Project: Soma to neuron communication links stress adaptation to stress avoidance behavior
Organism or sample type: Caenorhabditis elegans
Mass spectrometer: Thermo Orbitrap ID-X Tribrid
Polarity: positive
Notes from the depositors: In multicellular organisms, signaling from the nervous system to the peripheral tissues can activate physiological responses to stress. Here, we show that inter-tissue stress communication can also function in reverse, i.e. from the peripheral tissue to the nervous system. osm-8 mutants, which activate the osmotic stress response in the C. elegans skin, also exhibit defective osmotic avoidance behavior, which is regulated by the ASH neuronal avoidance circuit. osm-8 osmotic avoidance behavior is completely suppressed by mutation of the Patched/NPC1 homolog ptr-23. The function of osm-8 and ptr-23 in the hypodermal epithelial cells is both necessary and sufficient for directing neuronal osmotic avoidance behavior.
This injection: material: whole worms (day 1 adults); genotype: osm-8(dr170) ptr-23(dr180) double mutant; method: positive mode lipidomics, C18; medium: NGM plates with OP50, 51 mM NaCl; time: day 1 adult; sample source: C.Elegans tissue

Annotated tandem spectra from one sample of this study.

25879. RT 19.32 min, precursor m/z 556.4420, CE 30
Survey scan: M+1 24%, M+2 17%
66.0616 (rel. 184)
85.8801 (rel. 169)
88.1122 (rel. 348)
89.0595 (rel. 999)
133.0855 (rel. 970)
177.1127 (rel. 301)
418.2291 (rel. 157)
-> The ion is C28H62NO9+. Class: Organooxygen compounds.
Assigned peaks: 89.0595 = C4H9O2+ | 133.0855 = C6H13O3+ | 177.1127 = C8H17O4+

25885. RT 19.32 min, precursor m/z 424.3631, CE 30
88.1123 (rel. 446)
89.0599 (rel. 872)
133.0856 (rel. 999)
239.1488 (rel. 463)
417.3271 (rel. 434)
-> The ion is C22H50NO6+. Class: Organooxygen compounds.
Assigned peaks: 239.1488 = C10H23O6+

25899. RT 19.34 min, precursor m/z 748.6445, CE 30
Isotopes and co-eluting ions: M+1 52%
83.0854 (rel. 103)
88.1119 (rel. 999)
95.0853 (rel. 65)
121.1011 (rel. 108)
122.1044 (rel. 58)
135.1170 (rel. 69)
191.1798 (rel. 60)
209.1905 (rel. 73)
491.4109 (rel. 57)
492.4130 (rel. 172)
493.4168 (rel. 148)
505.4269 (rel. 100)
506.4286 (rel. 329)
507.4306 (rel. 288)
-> The ion is C46H86NO6+. Class: Glycerolipids.
Assigned peaks: 83.0854 = C6H11+ | 95.0853 = C7H11+ | 121.1011 = C9H13+ | 135.1170 = C10H15+ | 191.1798 = C14H23+ | 209.1905 = C14H25O+

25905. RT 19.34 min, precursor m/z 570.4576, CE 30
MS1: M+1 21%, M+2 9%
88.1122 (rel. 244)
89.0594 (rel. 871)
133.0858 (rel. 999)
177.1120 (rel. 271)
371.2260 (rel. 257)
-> The ion is C29H64NO9+. Class: Organooxygen compounds.
Assigned peaks: 89.0594 = C4H9O2+ | 133.0858 = C6H13O3+ | 177.1120 = C8H17O4+ | 371.2260 = C16H35O9+

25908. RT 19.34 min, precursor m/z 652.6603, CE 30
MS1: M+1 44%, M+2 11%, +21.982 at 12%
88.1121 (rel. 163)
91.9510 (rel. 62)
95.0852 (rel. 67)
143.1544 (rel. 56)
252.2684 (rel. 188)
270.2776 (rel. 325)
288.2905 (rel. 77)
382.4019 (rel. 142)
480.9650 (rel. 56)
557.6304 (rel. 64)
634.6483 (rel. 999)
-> C42H86NO3+; most likely C42H85NO3 as [M+H]+. No structure assigned. Class: Sphingolipids.
Assigned peaks: 88.1121 = C5H14N+ | 95.0852 = C7H11+ | 252.2684 = C17H34N+ | 634.6483 = C42H84NO2+ (H2O lost)

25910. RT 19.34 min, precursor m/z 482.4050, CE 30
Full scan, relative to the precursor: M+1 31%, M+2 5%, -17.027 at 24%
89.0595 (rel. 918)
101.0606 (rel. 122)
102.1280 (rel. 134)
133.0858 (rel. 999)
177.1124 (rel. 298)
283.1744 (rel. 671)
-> C25H56NO7+; most likely C25H52O7 as [M+NH4]+. No structure assigned. Class: Organooxygen compounds.
Assigned peaks: 283.1744 = C12H27O7+
Possible structures for C25H52O7 [M+NH4]+ (probability): CCCCCCCCCCCCCOCCOCCOCCOCCOCCOCCO (0.28) | CCCCCCCCCCCC(C)OCCOCCOCCOCCOCCOCCO (in silico) (0.06) | something else (0.66)

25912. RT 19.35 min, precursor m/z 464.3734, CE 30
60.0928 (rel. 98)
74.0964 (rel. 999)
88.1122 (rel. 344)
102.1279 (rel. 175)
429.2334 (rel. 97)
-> The ion is C28H50NO4+.
Assigned peaks: 74.0964 = C4H12N+ | 88.1122 = C5H14N+ | 102.1279 = C6H16N+

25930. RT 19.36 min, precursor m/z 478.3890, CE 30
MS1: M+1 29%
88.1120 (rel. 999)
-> The ion is C29H52NO4+.
Assigned peaks: 88.1120 = C5H14N+

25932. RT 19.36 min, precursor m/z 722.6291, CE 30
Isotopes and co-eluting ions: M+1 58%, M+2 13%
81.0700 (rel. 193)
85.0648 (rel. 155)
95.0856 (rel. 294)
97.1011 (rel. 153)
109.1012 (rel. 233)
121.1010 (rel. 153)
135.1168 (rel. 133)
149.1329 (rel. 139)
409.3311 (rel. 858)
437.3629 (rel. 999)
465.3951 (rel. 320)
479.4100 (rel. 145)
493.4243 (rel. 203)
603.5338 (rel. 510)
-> Tentative composition C44H84NO6+.
Assigned peaks: 81.0700 = C6H9+ | 85.0648 = C5H9O+ | 95.0856 = C7H11+ | 97.1011 = C7H13+ | 109.1012 = C8H13+ | 121.1010 = C9H13+ | 135.1168 = C10H15+ | 149.1329 = C11H17+ | 409.3311 = C25H45O4+ | 437.3629 = C27H49O4+ | 479.4100 = C30H55O4+ | 493.4243 = C31H57O4+ | 603.5338 = C39H71O4+

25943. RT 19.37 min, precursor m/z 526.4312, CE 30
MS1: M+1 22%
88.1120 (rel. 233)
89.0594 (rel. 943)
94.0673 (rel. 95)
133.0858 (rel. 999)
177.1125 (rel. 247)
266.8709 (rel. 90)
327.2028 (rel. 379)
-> The ion is C27H60NO8+. Class: Organooxygen compounds.

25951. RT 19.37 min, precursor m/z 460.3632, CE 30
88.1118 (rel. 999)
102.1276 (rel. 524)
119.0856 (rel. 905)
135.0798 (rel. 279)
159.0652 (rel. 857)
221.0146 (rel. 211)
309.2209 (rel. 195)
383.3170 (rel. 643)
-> The ion is C25H50NO6+.
Assigned peaks: 119.0856 = C9H11+ | 135.0798 = C9H11O+ | 159.0652 = C7H11O4+

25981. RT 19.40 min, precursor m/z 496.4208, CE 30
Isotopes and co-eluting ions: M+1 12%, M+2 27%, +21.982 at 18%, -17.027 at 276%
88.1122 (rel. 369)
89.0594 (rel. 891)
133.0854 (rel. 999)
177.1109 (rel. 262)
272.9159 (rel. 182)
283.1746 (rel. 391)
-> The ion is C26H58NO7+.
Assigned peaks: 283.1746 = C12H27O7+

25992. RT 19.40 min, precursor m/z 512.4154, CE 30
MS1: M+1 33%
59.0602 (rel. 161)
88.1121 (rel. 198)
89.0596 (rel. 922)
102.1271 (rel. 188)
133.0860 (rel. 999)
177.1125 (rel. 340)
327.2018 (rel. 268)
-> C26H58NO8+; most likely C26H54O8 as [M+NH4]+. No structure assigned. Class: Organooxygen compounds.
Assigned peaks: 89.0596 = C4H9O2+ | 133.0860 = C6H13O3+ | 177.1125 = C8H17O4+
Possible structures for C26H54O8 [M+NH4]+ (probability): Dodecylheptaglycol, CCCCCCCCCCCCOCCOCCOCCOCCOCCOCCOCCO (0.30) | CCCCCCCCCCC(C)OCCOCCOCCOCCOCCOCCOCCO (in silico) (0.05) | something else (0.65)

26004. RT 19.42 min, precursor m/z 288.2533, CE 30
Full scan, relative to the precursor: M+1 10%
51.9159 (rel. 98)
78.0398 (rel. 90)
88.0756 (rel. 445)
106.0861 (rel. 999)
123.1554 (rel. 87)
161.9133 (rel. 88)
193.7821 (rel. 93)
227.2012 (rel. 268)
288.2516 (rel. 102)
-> [M+H]+ of C16H33NO3: Lauryl diethanolamide, CCCCCCCCCCCC(=O)N(CCO)CCO, or an isomer much like it. Class: Fatty Acyls.
Assigned peaks: 88.0756 = C4H10NO+ | 106.0861 = C4H12NO2+ | 288.2516 = C16H34NO3+ (precursor)
Possible structures for C16H33NO3 [M+H]+ (probability): Lauryl diethanolamide, CCCCCCCCCCCC(=O)N(CCO)CCO (0.16) | something else (0.84)

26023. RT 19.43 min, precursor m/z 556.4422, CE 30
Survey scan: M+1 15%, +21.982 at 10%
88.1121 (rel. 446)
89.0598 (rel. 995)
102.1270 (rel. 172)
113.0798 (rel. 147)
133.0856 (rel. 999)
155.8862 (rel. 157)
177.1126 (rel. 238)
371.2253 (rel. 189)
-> The ion is C28H62NO9+. Class: Organooxygen compounds.
Assigned peaks: 89.0598 = C4H9O2+ | 133.0856 = C6H13O3+ | 177.1126 = C8H17O4+

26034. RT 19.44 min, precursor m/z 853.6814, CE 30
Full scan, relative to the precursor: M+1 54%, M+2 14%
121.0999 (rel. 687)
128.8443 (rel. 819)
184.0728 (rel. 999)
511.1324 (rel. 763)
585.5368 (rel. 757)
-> No annotation.

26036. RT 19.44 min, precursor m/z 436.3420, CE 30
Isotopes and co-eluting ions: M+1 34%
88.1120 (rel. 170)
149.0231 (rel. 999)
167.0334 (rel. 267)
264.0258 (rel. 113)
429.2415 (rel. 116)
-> The ion is C26H46NO4+. Class: Benzene and substituted derivatives.
Assigned peaks: 149.0231 = C8H5O3+ | 167.0334 = C8H7O4+
Possible structures for C26H42O4 [M+NH4]+ (probability): Dinonyl phthalate, CCCCCCCCCOC(=O)c1ccccc1C(=O)OCCCCCCCCC (0.18) | 2-octadecoxycarbonylbenzoic acid, CCCCCCCCCCCCCCCCCCOC(=O)c1ccccc1C(=O)O (0.06) | Octyl decyl phthalate, CCCCCCCCCCOC(=O)c1ccccc1C(=O)OCCCCCCCC (0.06) | something else (0.70)

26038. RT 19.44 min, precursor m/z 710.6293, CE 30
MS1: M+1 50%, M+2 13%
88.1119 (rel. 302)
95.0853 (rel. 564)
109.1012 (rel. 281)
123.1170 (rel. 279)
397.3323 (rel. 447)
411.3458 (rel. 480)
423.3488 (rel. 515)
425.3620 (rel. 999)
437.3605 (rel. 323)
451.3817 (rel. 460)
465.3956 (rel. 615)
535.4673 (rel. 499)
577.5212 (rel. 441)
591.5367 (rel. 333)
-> The ion is C43H84NO6+. Class: Glycerolipids.
Assigned peaks: 95.0853 = C7H11+ | 109.1012 = C8H13+ | 123.1170 = C9H15+ | 411.3458 = C25H47O4+ | 425.3620 = C26H49O4+ | 437.3605 = C27H49O4+ | 577.5212 = C40H67NO+• | 591.5367 = C41H69NO+•

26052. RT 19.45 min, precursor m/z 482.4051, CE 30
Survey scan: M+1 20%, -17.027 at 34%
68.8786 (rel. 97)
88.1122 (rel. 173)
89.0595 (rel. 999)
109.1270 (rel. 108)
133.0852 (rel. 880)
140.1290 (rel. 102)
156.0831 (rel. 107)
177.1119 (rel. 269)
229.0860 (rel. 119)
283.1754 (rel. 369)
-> C25H56NO7+; most likely C25H52O7 as [M+NH4]+. No structure assigned. Class: Organooxygen compounds.
Assigned peaks: 283.1754 = C12H27O7+
Possible structures for C25H52O7 [M+NH4]+ (probability): CCCCCCCCCCCCCOCCOCCOCCOCCOCCOCCO (0.28) | CCCCCCCCCCCC(C)OCCOCCOCCOCCOCCOCCO (in silico) (0.06) | something else (0.66)

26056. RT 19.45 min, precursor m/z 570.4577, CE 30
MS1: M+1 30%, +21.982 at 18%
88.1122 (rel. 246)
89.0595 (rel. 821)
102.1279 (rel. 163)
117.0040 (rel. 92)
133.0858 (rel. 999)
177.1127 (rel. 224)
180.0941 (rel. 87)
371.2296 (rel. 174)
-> The ion is C29H64NO9+. Class: Organooxygen compounds.
Assigned peaks: 89.0595 = C4H9O2+ | 133.0858 = C6H13O3+ | 177.1127 = C8H17O4+

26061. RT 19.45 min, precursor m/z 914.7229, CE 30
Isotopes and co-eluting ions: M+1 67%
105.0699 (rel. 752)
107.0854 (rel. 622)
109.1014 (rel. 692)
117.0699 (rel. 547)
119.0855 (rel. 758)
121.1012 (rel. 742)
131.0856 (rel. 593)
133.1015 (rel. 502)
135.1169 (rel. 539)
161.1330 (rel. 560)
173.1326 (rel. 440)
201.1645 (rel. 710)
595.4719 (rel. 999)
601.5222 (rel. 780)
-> The ion is C59H96NO6+. Class: Glycerolipids.
Assigned peaks: 105.0699 = C8H9+ | 107.0854 = C8H11+ | 109.1014 = C8H13+ | 117.0699 = C9H9+ | 119.0855 = C9H11+ | 121.1012 = C9H13+ | 131.0856 = C10H11+ | 133.1015 = C10H13+ | 135.1169 = C10H15+ | 161.1330 = C12H17+ | 173.1326 = C13H17+ | 595.4719 = C39H63O4+ | 601.5222 = C42H67NO+•

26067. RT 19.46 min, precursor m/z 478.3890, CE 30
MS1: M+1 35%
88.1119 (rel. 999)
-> The ion is C29H52NO4+. Class: Steroids and steroid derivatives.
Assigned peaks: 88.1119 = C5H14N+

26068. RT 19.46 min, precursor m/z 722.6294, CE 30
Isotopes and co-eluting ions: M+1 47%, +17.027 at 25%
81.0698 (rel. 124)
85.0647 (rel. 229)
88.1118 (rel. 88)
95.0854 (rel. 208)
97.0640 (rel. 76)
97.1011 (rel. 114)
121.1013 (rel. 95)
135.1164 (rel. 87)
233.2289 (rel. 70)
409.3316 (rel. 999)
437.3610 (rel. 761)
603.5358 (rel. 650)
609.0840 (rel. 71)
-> The ion is C44H84NO6+. Class: Glycerolipids.
Assigned peaks: 81.0698 = C6H9+ | 85.0647 = C5H9O+ | 95.0854 = C7H11+ | 97.0640 = C6H9O+ | 97.1011 = C7H13+ | 121.1013 = C9H13+ | 135.1164 = C10H15+ | 409.3316 = C25H45O4+ | 437.3610 = C27H49O4+ | 603.5358 = C42H69NO+•

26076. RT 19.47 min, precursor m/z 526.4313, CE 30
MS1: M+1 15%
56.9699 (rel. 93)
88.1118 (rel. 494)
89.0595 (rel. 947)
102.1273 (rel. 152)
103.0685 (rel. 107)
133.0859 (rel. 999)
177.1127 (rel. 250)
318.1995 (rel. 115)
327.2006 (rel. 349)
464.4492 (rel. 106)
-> The ion is C27H60NO8+. Class: Organooxygen compounds.
Assigned peaks: 327.2006 = C14H31O8+

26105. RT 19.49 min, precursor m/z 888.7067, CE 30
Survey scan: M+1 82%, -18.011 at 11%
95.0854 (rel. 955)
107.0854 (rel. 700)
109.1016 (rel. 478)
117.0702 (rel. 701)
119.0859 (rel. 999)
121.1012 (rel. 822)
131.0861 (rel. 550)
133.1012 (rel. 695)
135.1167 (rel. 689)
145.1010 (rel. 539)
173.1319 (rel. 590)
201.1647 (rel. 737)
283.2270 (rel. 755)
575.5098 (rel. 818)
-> The ion is C57H94NO6+. Class: Glycerolipids.
Assigned peaks: 95.0854 = C7H11+ | 107.0854 = C8H11+ | 109.1016 = C8H13+ | 117.0702 = C9H9+ | 119.0859 = C9H11+ | 121.1012 = C9H13+ | 131.0861 = C10H11+ | 133.1012 = C10H13+ | 135.1167 = C10H15+ | 145.1010 = C11H13+ | 173.1319 = C13H17+ | 283.2270 = C17H31O3+

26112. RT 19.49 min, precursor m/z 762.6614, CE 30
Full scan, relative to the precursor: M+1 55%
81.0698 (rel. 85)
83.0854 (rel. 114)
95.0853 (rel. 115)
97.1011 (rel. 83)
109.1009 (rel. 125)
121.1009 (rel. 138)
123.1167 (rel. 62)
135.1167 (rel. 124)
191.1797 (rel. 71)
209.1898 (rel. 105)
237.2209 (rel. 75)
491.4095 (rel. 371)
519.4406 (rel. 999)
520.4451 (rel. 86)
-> Lipid: TG 44:3 (C47H84O6, [M+NH4]+).
Assigned peaks: 81.0698 = C6H9+ | 83.0854 = C6H11+ | 95.0853 = C7H11+ | 97.1011 = C7H13+ | 109.1009 = C8H13+ | 121.1009 = C9H13+ | 123.1167 = C9H15+ | 135.1167 = C10H15+ | 191.1797 = C14H23+ | 209.1898 = C14H25O+ | 237.2209 = C16H29O+ | 491.4095 = C31H55O4+ | 519.4406 = C33H59O4+

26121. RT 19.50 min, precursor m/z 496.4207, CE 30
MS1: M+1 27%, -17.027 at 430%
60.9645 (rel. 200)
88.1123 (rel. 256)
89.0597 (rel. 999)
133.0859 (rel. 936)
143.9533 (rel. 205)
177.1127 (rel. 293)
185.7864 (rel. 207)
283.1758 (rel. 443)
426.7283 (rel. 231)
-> The ion is C26H58NO7+.

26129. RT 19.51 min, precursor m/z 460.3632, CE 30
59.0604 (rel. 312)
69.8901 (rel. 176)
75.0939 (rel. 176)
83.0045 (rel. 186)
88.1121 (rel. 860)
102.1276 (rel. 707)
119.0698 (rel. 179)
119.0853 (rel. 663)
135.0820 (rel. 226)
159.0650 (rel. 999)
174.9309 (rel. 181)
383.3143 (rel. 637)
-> The ion is C25H50NO6+.
Assigned peaks: 119.0698 = C5H11O3+ | 119.0853 = C9H11+ | 159.0650 = C7H11O4+ | 383.3143 = C23H43O4+ (C2H7NO2 lost)

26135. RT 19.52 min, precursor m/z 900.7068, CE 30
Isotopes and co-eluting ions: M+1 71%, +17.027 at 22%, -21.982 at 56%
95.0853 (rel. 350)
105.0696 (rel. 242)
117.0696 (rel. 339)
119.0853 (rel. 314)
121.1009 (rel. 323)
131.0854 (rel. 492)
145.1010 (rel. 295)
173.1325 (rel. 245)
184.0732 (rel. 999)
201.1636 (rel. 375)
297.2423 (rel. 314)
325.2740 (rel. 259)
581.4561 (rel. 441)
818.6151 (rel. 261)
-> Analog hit: TG 56:10 | [M+NH4]+ | delta -16.0313 | -CH4. Ion C58H94NO6+, neutral C58H90O6. Treat the relationship as a lead only.
Assigned peaks: 95.0853 = C7H11+ | 105.0696 = C8H9+ | 117.0696 = C9H9+ | 119.0853 = C9H11+ | 121.1009 = C9H13+ | 131.0854 = C10H11+ | 145.1010 = C11H13+ | 173.1325 = C13H17+ | 201.1636 = C15H21+ | 297.2423 = C18H33O3+ | 581.4561 = C38H61O4+

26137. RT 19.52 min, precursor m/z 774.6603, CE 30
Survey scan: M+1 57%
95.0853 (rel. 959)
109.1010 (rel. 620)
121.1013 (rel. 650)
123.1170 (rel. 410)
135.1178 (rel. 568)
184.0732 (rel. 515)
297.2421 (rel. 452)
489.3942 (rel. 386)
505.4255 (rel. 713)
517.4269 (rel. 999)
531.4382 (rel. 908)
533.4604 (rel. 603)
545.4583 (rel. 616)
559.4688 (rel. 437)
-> triacylglycerol; TG 45:4; C48H84O6; [M+NH4]+.
Assigned peaks: 95.0853 = C7H11+ | 109.1010 = C8H13+ | 121.1013 = C9H13+ | 123.1170 = C9H15+ | 297.2421 = C18H33O3+ | 489.3942 = C31H53O4+ | 505.4255 = C32H57O4+ | 531.4382 = C34H59O4+

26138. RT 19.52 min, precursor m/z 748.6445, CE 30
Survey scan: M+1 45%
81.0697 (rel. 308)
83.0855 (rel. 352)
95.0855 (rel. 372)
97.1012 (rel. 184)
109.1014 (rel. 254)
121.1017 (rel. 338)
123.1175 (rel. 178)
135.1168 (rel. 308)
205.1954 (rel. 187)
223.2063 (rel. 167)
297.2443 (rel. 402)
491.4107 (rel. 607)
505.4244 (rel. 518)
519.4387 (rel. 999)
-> The ion is C46H86NO6+. Class: Glycerolipids.
Assigned peaks: 81.0697 = C6H9+ | 83.0855 = C6H11+ | 95.0855 = C7H11+ | 97.1012 = C7H13+ | 109.1014 = C8H13+ | 121.1017 = C9H13+ | 123.1175 = C9H15+ | 135.1168 = C10H15+ | 205.1954 = C15H25+ | 297.2443 = C21H31N+• | 505.4244 = C32H57O4+ | 519.4387 = C33H59O4+

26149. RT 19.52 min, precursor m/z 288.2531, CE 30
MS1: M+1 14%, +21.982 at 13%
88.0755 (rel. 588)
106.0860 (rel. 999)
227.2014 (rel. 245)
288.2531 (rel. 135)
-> [M+H]+ of C16H33NO3: Lauryl diethanolamide, CCCCCCCCCCCC(=O)N(CCO)CCO, or an isomer much like it. Class: Fatty Acyls.
Assigned peaks: 88.0755 = C4H10NO+ | 106.0860 = C4H12NO2+ | 288.2531 = C16H34NO3+ (precursor)
Possible structures for C16H33NO3 [M+H]+ (probability): Lauryl diethanolamide, CCCCCCCCCCCC(=O)N(CCO)CCO (0.16) | something else (0.84)

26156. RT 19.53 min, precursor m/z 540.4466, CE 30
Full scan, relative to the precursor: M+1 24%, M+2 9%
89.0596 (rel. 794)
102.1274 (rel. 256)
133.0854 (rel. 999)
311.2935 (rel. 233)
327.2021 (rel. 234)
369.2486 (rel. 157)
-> The ion is C28H62NO8+. Class: Organooxygen compounds.
Assigned peaks: 369.2486 = C17H37O8+
